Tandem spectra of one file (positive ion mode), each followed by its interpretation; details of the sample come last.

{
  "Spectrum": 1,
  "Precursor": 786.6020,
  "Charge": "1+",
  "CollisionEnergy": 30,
  "peaks": [[86.0966, 4], [124.0875, 1], [125.0000, 2], [184.0737, 100, "C5H15NO4P+"], [185.0768, 2]]
}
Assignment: phosphatidylcholine; PC 36:2; C44H84NO8P; [M+H]+. Only the total of carbons and double bonds is known. RT 6.1 min.

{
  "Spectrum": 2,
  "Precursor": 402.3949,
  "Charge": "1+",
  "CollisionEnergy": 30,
  "peaks": [[57.0700, 2, "C4H9+"], [88.0758, 2, "C4H10NO+"], [132.1018, 10, "C6H14NO2+"], [150.1130, 15, "C6H16NO3+"], [283.2628, 2], [358.3681, 4, "C22H48NO2+ loss of C2H4O"], [402.3950, 100, "C24H52NO3+ (precursor)"]]
}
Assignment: Ion C24H52NO3+, likely [M]+ of C24H52NO3; structure open. Confidence 0.90. RT 6.1 min.
Ranked candidates for C24H52NO3 [M]+: tris(2-hydroxyethyl)-octadecylazanium, CCCCCCCCCCCCCCCCCC[N+](CCO)(CCO)CCO, p=48%; other, p=52%

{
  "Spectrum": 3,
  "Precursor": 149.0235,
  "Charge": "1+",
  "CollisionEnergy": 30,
  "peaks": [[93.0338, 2, "C6H5O+ loss of C2O2"], [105.0329, 2, "C7H5O+ loss of CO2"], [121.0287, 41, "C7H5O2+ loss of CO"], [122.0320, 3], [126.9721, 5], [134.0726, 1], [149.0236, 100, "C8H5O3+ (precursor)"]]
}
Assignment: The ion is C8H5O3+. Possibly formed in the source. Confidence 0.99. RT 6.1 min.

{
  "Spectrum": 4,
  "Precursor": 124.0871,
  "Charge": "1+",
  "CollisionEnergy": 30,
  "peaks": [[42.0340, 49, "C2H4N+ loss of C4H6N2"], [43.0373, 1], [59.0493, 1], [83.0605, 3, "C4H7N2+ loss of C2H3N"], [124.0871, 100, "C6H10N3+ (precursor)"]]
}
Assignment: Ion C6H10N3+, likely [M+H]+ of C6H9N3; structure open. Confidence 0.92. RT 6.1 min.
Ranked candidates for C6H9N3 [M+H]+: 2,4,6-trimethyl-1,3,5-triazine, Cc1nc(C)nc(C)n1, p=43%; 3,3'-Iminobispropanenitrile, N#CCCNCCC#N, p=10%; 2,5-dimethylpyrimidin-4-amine, Cc1ncc(C)c(N)n1, p=3%; other, p=44%

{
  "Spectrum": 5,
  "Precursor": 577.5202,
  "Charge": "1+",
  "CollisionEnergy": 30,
  "peaks": [[67.0544, 48, "C5H7+"], [69.0700, 52, "C5H9+"], [71.0856, 59, "C5H11+"], [81.0700, 75, "C6H9+"], [83.0856, 62, "C6H11+"], [85.1013, 42, "C6H13+"], [95.0857, 100, "C7H11+"], [97.1013, 38, "C7H13+"], [109.1013, 50, "C8H13+"], [121.1014, 27, "C9H13+"]]
}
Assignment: The ion is C37H69O4+. Class: Glycerolipids. Confidence 1.00. RT 6.1 min.

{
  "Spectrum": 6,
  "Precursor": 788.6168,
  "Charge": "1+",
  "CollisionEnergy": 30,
  "peaks": [[86.0965, 6, "C5H12N+"], [124.9999, 2], [184.0736, 100, "C5H15NO4P+"], [185.0772, 6]]
}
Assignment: [M+H]+ of PC 36:1, C44H86NO8P. Confidence 0.95. RT 6.1 min.

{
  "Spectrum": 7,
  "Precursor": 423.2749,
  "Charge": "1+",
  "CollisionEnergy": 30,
  "peaks": [[67.0545, 28, "C5H7+"], [69.0335, 62, "C4H5O+"], [81.0336, 100, "C5H5O+"], [81.0702, 40, "C6H9+"], [93.0704, 29, "C7H9+"], [95.0859, 33, "C7H11+"], [107.0858, 24, "C8H11+"], [109.1014, 30, "C8H13+"], [121.1015, 36, "C9H13+"], [135.1174, 22, "C10H15+"]]
}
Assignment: The ion is C24H39O6+. Confidence 0.98. RT 6.2 min.

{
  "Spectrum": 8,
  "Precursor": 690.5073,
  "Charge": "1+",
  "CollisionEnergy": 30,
  "peaks": [[81.0700, 43, "C6H9+"], [83.0857, 28, "C6H11+"], [95.0856, 49, "C7H11+"], [109.1014, 29, "C8H13+"], [123.1172, 20, "C9H15+"], [164.0935, 18], [184.0738, 15, "C5H15NO4P+"], [549.4877, 17, "C35H65O4+ loss of C2H8NO4P"], [575.5038, 100], [576.5091, 23]]
}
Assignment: The ion is C37H73NO8P+. Class: Glycerophospholipids. Confidence 0.94. RT 6.2 min.

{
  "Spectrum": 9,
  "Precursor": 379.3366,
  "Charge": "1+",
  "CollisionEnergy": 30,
  "peaks": [[57.0699, 20, "C4H9+"], [69.0700, 100, "C5H9+"], [81.0698, 17, "C6H9+"], [83.0856, 35, "C6H11+"], [95.0858, 18, "C7H11+"], [107.0857, 17, "C8H11+"], [145.1017, 27, "C11H13+"], [213.1657, 17], [330.1904, 11]]
}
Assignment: The ion is C28H43+. Class: Steroids and steroid derivatives. Confidence 0.99. RT 6.2 min.
Ranked candidates: Ergosterol, CC(C)C(C)C=CC(C)C1CCC2C3=CC=C4CC(O)CCC4(C)C3CCC21C as [M+H-H2O]+, p=30%; CC1=C(C=CC2=CCCC3(C)C2CCC3C(C)C=CC(C)C(C)C)CC(O)CC1 as [M+H-H2O]+, p=4%; 5alpha-ergosta-7,22-diene-3beta,5-diol, CC(C)C(C)C=CC(C)C1CCC2C3=CCC4(O)CC(O)CCC4(C)C3CCC21C as [M+H-2H2O]+, p=4%; CC(C)C(C)C=CC(C)C1CCC2C3C(O)C=C4CC(O)CCC4(C)C3CCC12C as [M+H-2H2O]+, p=4%; other, p=58%

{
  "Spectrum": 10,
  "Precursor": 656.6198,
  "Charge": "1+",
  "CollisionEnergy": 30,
  "peaks": [[95.0857, 6, "C7H11+"], [252.2695, 9, "C17H34N+"], [264.2690, 42, "C18H34N+"], [265.2543, 20], [270.2798, 6, "C17H36NO+"], [282.2799, 100, "C18H36NO+"], [283.2824, 7], [300.2901, 34, "C18H38NO2+"], [620.5979, 19, "C40H78NO3+ loss of 2 H2O"], [638.6088, 14, "C40H80NO4+ loss of H2O"]]
}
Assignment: The ion is C40H82NO5+. Confidence 1.00. RT 6.2 min.

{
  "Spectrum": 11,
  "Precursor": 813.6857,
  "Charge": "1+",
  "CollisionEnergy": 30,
  "peaks": [[86.0966, 5, "C5H12N+"], [104.1072, 1], [125.0000, 3], [184.0737, 100, "C5H15NO4P+"], [185.0772, 4]]
}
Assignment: sphingomyelin; SM 42:2;O2; C47H93N2O6P; [M+H]+. Only the total of carbons and double bonds is known. RT 6.2 min.

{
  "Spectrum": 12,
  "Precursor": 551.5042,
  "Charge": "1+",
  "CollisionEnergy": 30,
  "peaks": [[69.0700, 27, "C5H9+"], [71.0857, 100, "C5H11+"], [81.0700, 56, "C6H9+"], [83.0857, 49, "C6H11+"], [85.1013, 87, "C6H13+"], [95.0857, 82, "C7H11+"], [97.1013, 26, "C7H13+"], [109.1012, 47, "C8H13+"], [383.1417, 31], [439.2036, 43]]
}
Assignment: The ion is C35H67O4+. Confidence 1.00. RT 6.2 min.

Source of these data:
Organism: Thermus thermophilus
Instrument: Thermo Orbitrap Exploris 120
Study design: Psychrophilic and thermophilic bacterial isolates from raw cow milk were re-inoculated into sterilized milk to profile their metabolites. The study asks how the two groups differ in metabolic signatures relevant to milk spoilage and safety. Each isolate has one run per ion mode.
Sample: treatment: thermophilic isolate inoculated, 55 C for 48 hours; method: positive ion mode; strain: isolate AR1; group: thermophile; material: sterilized milk culture
Title: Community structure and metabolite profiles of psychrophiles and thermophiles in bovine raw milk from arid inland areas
